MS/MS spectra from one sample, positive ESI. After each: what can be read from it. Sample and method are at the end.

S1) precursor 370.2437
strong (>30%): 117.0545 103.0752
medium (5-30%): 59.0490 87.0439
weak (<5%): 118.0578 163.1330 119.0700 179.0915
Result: C16H36NO8+; most likely C16H32O8 as [M+NH4]+. No structure assigned. Estimated probability 0.99. RT = 11.9 min

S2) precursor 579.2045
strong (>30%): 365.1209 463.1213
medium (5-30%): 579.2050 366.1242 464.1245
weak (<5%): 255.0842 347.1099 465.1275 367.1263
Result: C26H36NaO13+; most likely C26H36O13 as [M+Na]+. No structure assigned. Estimated probability 0.95. RT = 11.9 min

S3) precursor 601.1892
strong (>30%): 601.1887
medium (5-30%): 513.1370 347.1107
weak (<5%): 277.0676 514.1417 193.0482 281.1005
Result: C28H34NaO13+; most likely C28H34O13 as [M+Na]+. No structure assigned. Estimated probability 0.94. RT = 12.1 min.
Structure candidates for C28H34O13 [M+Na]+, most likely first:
- O=C(OCCOCCO)c1ccccc1C(=O)OCCOCCOC(=O)c1ccccc1C(=O)OCCOCCO (0.28)
- O=C(OCCOCCO)c1ccc(C(=O)OCCOCCOC(=O)c2ccc(C(=O)OCCOCCO)cc2)cc1 (in silico) (0.13)
- none of these (0.59)

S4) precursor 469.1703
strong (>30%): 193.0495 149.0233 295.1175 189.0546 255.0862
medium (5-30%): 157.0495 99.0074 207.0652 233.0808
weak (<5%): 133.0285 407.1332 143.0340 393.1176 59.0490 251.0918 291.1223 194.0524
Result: C22H29O11+; most likely C22H28O11 as [M+H]+. No structure assigned. Estimated probability 0.85. RT = 12.2 min

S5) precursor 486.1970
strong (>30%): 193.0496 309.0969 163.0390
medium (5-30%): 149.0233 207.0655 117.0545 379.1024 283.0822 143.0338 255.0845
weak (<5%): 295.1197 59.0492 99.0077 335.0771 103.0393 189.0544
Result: C22H32NO11+; most likely C22H28O11 as [M+NH4]+. No structure assigned. Estimated probability 0.90. RT = 12.3 min

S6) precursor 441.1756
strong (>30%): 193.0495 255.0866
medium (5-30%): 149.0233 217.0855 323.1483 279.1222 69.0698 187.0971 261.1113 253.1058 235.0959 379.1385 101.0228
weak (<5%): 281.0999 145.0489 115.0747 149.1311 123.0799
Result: C21H29O10+; most likely C21H28O10 as [M+H]+. No structure assigned. Estimated probability 0.72. RT = 12.3 min

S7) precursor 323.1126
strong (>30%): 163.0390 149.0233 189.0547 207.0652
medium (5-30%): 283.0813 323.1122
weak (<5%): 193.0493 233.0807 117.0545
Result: Tentative composition C16H19O7+. Estimated probability 0.74. RT = 12.5 min

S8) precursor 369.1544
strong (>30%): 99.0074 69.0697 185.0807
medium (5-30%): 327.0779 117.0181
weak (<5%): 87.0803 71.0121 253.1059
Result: Composition C18H25O8+; not identified further. Estimated probability 0.95. RT = 12.6 min

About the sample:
Source given for the study: environmental samples
Instrument: Q Exactive
Study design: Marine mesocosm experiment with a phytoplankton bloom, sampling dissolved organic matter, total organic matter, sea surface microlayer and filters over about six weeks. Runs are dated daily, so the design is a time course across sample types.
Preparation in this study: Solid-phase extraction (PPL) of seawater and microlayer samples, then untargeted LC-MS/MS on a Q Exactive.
Sample: setting: seaspray mesocosm; extract: solid-phase extraction (PPL); material: filter
Project: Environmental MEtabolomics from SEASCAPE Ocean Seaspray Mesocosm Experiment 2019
